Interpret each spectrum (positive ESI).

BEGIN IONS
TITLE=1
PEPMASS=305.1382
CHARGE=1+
177.0546 100 C10H9O3+ (loss of C7H12O2)
305.1380 73 C17H21O5+ precursor
203.0702 21 C12H11O3+ (loss of C5H10O2)
189.0544 18 C11H9O3+ (loss of C6H12O2)
178.0581 13
259.1328 9 C16H19O3+ (loss of CH2O2)
107.0858 9 C8H11+ (loss of C9H10O5)
95.0859 8 C7H11+
81.0705 8 C6H9+
137.0233 8 C7H5O3+ (loss of C10H16O2)
END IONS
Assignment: C17H21O5+; most likely C17H20O5 as [M+H]+. No structure assigned. Retention time: 4.5 min.
Candidates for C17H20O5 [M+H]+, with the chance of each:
CC1(C(=O)O)CCCC2(C)c3cc(O)c(O)cc3C(=O)CC12 (in silico): 0.09
CC1(C(=O)O)CCCC2(C)c3ccc(O)c(O)c3C(=O)CC12 (in silico): 0.06
not listed: 0.85

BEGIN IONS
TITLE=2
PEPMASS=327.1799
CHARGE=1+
125.0598 100 C7H9O2+
74.0970 59
137.0597 41 C8H9O2+ (loss of C9H18O4)
95.0859 41 C7H11+
95.0496 31 C6H7O+
151.0756 25 C9H11O2+ (loss of C8H16O4)
81.0703 23 C6H9+
163.0751 23 C10H11O2+ (loss of C7H16O4)
283.1684 22
107.0855 20 C8H11+
END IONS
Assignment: C17H27O6+; most likely C17H26O6 as [M+H]+. No structure assigned. Retention time: 4.6 min.

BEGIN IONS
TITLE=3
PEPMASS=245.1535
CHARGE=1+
245.1534 100 C16H21O2+ precursor
175.1116 87 C12H15O+ (loss of C4H6O)
187.1116 79 C13H15O+ (loss of C3H6O)
159.1167 70
123.0441 66 C7H7O2+ (loss of C9H14)
147.1167 51
185.1324 50 C14H17+ (loss of C2H4O2)
107.0857 48 C8H11+ (loss of C8H10O2)
227.1430 40 C16H19O+ (loss of H2O)
199.1480 34 C15H19+ (loss of CH2O2)
END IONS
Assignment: Ion formula C16H21O2+; adduct and structure open. Retention time: 4.5 min.

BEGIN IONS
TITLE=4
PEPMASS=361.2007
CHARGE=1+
147.0803 100 C10H11O+
243.1738 99 C17H23O+ (loss of C4H6O4)
173.0963 69 C12H13O+ (loss of C9H16O4)
95.0859 54 C7H11+
133.1012 54
133.0647 53 C9H9O+
74.0970 51
145.1013 48
81.0705 48 C6H9+
119.0856 47 C9H11+
END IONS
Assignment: C21H29O5+; most likely C21H28O5 as [M+H]+. No structure assigned. Retention time: 4.6 min.

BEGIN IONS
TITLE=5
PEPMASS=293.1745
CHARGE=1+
107.0494 100 C7H7O+ (loss of C10H18O3)
209.1326 45 C16H17+ (loss of CH8O4)
229.1584 37 C16H21O+ (loss of CH2O2 + H2O)
121.1014 33
95.0859 31 C7H11+ (loss of C10H14O4)
81.0704 30 C6H9+
93.0702 28 C7H9+
109.1015 27 C8H13+ (loss of C9H12O4)
159.1167 26
147.0806 26 C10H11O+ (loss of C7H14O3)
END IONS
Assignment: C17H25O4+; most likely C17H24O4 as [M+H]+. No structure assigned. Retention time: 4.5 min.
Candidates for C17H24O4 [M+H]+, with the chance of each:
CC1(C(=O)O)CCCC2(C)C1CCC1=CC(=O)CCC12O: 0.33
Aquilarabietic acid K, CC1(C(=O)O)CCCC2(C)C3CCC(=O)CC3C(=O)CC12: 0.03
not listed: 0.64

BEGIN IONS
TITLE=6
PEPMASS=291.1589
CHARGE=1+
229.1586 100 C16H21O+ (loss of CH2O3)
247.1691 62 C16H23O2+ (loss of CO2)
95.0859 26 C7H11+ (loss of C10H12O4)
211.1480 22 C16H19+ (loss of CH4O4)
173.0961 21 C12H13O+ (loss of C5H10O3)
97.0652 21 C6H9O+ (loss of C11H14O3)
171.1168 21 C13H15+ (loss of C4H8O4)
201.1637 21 C15H21+ (loss of C2H2O4)
125.0598 20 C7H9O2+ (loss of C10H14O2)
159.1167 18
END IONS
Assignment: Ion formula C17H23O4+; adduct and structure open. Retention time: 4.6 min.

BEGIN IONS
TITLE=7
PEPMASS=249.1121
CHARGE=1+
203.1064 100 C13H15O2+ (loss of CH2O2)
97.0288 74 C5H5O2+ (loss of C9H12O2)
157.1012 68 C12H13+ (loss of C2H4O4)
234.2213 66
135.1168 65
121.0648 56 C8H9O+ (loss of C6H8O3)
175.1116 53 C12H15O+ (loss of C2H2O3)
93.0703 52 C7H9+ (loss of C7H8O4)
185.0963 43 C13H13O+ (loss of CH2O2 + H2O)
81.0704 40 C6H9+ (loss of C8H8O4)
END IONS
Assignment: C14H17O4+; most likely C14H16O4 as [M+H]+. No structure assigned. Retention time: 4.5 min.
Candidates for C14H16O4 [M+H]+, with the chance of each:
Mycorradicin, CC(C=CC(=O)O)=CC=CC=C(C)C=CC(=O)O: 0.19
CC1=CC(OC=C2C(=O)CC3CCCC23)OC1=O: 0.10
not listed: 0.71

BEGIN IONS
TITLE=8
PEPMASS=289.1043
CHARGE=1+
177.0545 100 C10H9O3+ (loss of C4H9NaO2)
289.1048 19 C14H18NaO5+ precursor
245.1535 18
189.0548 16 C11H9O3+ (loss of C3H9NaO2)
95.0860 15 C7H11+ (loss of C7H7NaO5)
107.0859 13 C8H11+ (loss of C6H7NaO5)
81.0703 12 C6H9+
159.1166 12
109.1015 11 C8H13+ (loss of C6H5NaO5)
105.0702 11 C8H9+ (loss of C6H9NaO5)
END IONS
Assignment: Ion formula C14H18NaO5+; adduct and structure open. Another ion of the same compound would help confirm this. Retention time: 4.5 min.

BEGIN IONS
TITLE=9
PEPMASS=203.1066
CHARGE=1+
97.0287 100 C5H5O2+ (loss of C8H10)
203.1066 49 C13H15O2+ precursor
157.1011 47 C12H13+ (loss of CH2O2)
105.0701 43 C8H9+ (loss of C5H6O2)
93.0702 33 C7H9+ (loss of C6H6O2)
121.0647 32 C8H9O+ (loss of C5H6O)
159.1169 31
144.0444 29
69.0341 28 C4H5O+ (loss of C9H10O)
131.0854 27
END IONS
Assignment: Ion formula C13H15O2+; adduct and structure open. Possibly an in-source product of scan 7. Retention time: 4.5 min.

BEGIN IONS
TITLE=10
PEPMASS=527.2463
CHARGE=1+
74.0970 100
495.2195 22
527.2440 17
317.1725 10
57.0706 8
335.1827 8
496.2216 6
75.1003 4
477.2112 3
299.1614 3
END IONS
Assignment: Unassigned. Retention time: 4.5 min.

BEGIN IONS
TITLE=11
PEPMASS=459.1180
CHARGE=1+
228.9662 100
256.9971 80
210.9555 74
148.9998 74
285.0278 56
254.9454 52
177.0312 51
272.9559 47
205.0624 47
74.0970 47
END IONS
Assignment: Not annotated. Retention time: 4.4 min.

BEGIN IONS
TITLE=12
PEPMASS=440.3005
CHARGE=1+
74.0970 100
57.0706 10 C4H9+
107.0861 5 C8H11+
95.0862 4 C7H11+
119.0855 4 C9H11+
93.0703 4
81.0706 4
133.1011 3
109.1014 3
145.1013 3
END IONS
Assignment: Ion formula C24H42NO6+; adduct and structure open. Retention time: 4.5 min.

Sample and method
Source given for the study: environmental samples
Instrument: Q Exactive HF
Preparation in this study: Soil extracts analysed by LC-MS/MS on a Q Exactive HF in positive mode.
Run details: material: forest soil; setting: forest; method: positive mode LC-MS/MS, Q Exactive HF
Project: Tuebingen Forest Soil Meta-Metabolome
Keywords: Soil, Meta-Metabolome
